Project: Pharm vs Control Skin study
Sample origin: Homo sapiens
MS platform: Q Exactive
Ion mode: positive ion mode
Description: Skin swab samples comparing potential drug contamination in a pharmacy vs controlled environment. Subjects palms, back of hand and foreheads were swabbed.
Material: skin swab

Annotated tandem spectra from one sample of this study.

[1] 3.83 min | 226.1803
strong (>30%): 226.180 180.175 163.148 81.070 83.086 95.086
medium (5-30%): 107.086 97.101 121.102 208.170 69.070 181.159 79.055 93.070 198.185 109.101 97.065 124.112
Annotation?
Fragments: 180.175 C12H22N+, 163.148 C12H19+, 107.086 C8H11+, 95.086 C7H11+, 83.086 C6H11+, 81.070 C6H9+. Ion formula C13H24NO2+; adduct and structure open.
Chance of each structure: 13-amino-13-oxotridecanoic acid, NC(=O)CCCCCCCCCCCC(=O)O as [M+H-H2O]+ (in silico), p=0.09 | azacyclotetradecane-2,14-dione, O=C1CCCCCCCCCCCC(=O)N1 as [M+H]+, p=0.03 | 12-(methylamino)-12-oxododecanoic acid, CNC(=O)CCCCCCCCCCC(=O)O as [M+H-H2O]+, p=0.03 | none of these, p=0.85

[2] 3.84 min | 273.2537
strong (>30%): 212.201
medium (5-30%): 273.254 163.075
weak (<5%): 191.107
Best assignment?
Ion formula C15H33N2O2+; adduct and structure open.

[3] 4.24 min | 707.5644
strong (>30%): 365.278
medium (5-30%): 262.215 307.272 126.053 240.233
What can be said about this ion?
Assigned ions: 365.278 C19H38N2NaO3+, 262.215 C15H29NNaO+, 126.053 C4H9NNaO2+. Ion formula C38H76N4NaO6+; adduct and structure open. Likely class: Carboxylic acids and derivatives.

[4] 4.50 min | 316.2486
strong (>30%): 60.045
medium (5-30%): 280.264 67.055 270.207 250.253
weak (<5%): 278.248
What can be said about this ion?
Fragments: 270.207 C15H28NO3+, 67.055 C5H7+, 60.045 C2H6NO+. Ion formula C17H34NO4+; adduct and structure open.

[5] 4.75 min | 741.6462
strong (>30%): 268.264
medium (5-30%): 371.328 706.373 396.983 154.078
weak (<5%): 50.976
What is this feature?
No confident match or formula.

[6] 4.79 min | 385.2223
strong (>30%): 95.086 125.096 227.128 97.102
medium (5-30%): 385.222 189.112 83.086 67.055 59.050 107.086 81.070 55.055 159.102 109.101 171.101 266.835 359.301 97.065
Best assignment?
Peaks explained: 227.128 C12H19O4+, 189.112 C9H17O4+, 125.096 C8H13O+, 97.102 C7H13+, 95.086 C7H11+, 83.086 C6H11+. Formula only (level 4): ion C20H33O7+; adduct uncertain.

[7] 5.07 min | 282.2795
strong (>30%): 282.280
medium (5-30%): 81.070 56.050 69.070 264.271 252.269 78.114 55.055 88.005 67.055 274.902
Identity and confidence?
Main product ions: 252.269 C17H34N+, 81.070 C6H9+, 69.070 C5H9+, 56.050 C3H6N+. Ion C18H36NO+, likely [M+H]+ of C18H35NO; structure open.

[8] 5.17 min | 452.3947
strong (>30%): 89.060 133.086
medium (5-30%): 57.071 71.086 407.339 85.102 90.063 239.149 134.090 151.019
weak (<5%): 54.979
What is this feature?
Main product ions: 239.149 C10H23O6+, 85.102 C6H13+, 71.086 C5H11+, 57.071 C4H9+. Ion C24H54NO6+, likely [M+NH4]+ of C24H50O6; structure open.
Chance of each structure for C24H50O6 [M+NH4]+: CCCCCCCCCCCCCCOCCOCCOCCOCCOCCO, p=0.60 | none of these, p=0.40

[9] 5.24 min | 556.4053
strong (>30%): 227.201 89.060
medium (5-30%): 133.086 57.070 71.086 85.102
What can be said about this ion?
Main product ions: 227.201 C14H27O2+, 133.086 C6H13O3+, 89.060 C4H9O2+. Ion C27H58NO10+, likely [M+NH4]+ of C27H54O10; structure open. Likely class: Glycerolipids.
Chance of each structure for C27H54O10 [M+NH4]+: CCCCCCCCCCCC(=O)OCCOCC(O)COCCOCCOCCOCCOCCO (in silico), p=0.09 | CCCCCCCCCCCC(=O)OCCOCCOCC(O)COCCOCCOCCOCCO (in silico), p=0.07 | none of these, p=0.84

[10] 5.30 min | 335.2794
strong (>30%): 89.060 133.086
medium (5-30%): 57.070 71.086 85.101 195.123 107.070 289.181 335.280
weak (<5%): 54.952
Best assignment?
Fragments: 195.123 C8H19O5+, 107.070 C4H11O3+, 85.101 C6H13+, 71.086 C5H11+, 57.070 C4H9+. Ion formula C18H39O5+; adduct and structure open. Likely class: Organooxygen compounds.

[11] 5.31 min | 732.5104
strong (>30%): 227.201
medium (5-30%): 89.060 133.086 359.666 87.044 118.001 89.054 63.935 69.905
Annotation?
Fragments: 227.201 C14H27O2+, 89.060 C4H9O2+. Ion C35H74NO14+, likely [M+NH4]+ of C35H70O14; structure open.
Chance of each structure for C35H70O14 [M+NH4]+: CCCCCCCCCCCC(=O)OCCOCCOCCOCCOCCOCCOCCOCCOCCOCCOCC(O)CO (in silico), p=0.06 | CCCCCCCCCCCC(=O)OCCOCCOCCOCCOCCOCCOCC(O)COCCOCCOCCOCCO (in silico), p=0.05 | CCCCCCCCCCCC(=O)OCCOCC(O)COCCOCCOCCOCCOCCOCCOCCOCCOCCO (in silico), p=0.04 | none of these, p=0.85

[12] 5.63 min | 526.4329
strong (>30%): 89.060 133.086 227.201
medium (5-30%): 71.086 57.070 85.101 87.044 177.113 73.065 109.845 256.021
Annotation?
Main product ions: 227.201 C14H27O2+, 85.101 C6H13+, 71.086 C5H11+, 57.070 C4H9+. Ion C27H60NO8+, likely [M+NH4]+ of C27H56O8; structure open.
Chance of each structure for C27H56O8 [M+NH4]+: CCCCCCCCCCCCCOCCOCCOCCOCCOCCOCCOCCO, p=0.45 | CC(C)CCCCCCCCCCOCCOCCOCCOCCOCCOCCOCCO, p=0.08 | CCCCCCCCCCCOCCOCCOCCOCCOCCOCCOCCOCC (in silico), p=0.04 | CCCCCCCCCCCCOCC(C)OCCOCCOCCOCCOCCOCCO, p=0.03 | none of these, p=0.40

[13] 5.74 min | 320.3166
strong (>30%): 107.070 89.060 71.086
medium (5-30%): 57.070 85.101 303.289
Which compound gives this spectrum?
Fragment formulas: 107.070 C4H11O3+, 71.086 C5H11+, 57.070 C4H9+. Ion C18H42NO3+, likely [M+NH4]+ of C18H38O3; structure open.
Chance of each structure for C18H38O3 [M+NH4]+: 2-(2-tetradecoxyethoxy)ethanol, CCCCCCCCCCCCCCOCCOCCO, p=0.50 | none of these, p=0.50

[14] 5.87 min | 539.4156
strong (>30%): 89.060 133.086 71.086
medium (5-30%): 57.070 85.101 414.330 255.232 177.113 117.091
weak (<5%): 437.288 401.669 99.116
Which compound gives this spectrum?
Assigned ions: 133.086 C6H13O3+, 89.060 C4H9O2+. Ion C28H59O9+, likely [M+H]+ of C28H58O9; structure open.
Chance of each structure for C28H58O9 [M+H]+: Octaethylene glycol monododecyl ether, CCCCCCCCCCCCOCCOCCOCCOCCOCCOCCOCCOCCO, p=0.56 | none of these, p=0.44

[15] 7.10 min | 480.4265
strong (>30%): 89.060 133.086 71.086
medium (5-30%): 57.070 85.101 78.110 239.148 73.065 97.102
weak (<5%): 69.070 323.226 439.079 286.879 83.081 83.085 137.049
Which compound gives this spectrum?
Main product ions: 71.086 C5H11+, 57.070 C4H9+. Ion C26H58NO6+, likely [M+NH4]+ of C26H54O6; structure open.
Chance of each structure for C26H54O6 [M+NH4]+: 2-[2-[2-[2-(2-hexadecoxyethoxy)ethoxy]ethoxy]ethoxy]ethanol, CCCCCCCCCCCCCCCCOCCOCCOCCOCCOCCO, p=0.48 | none of these, p=0.52
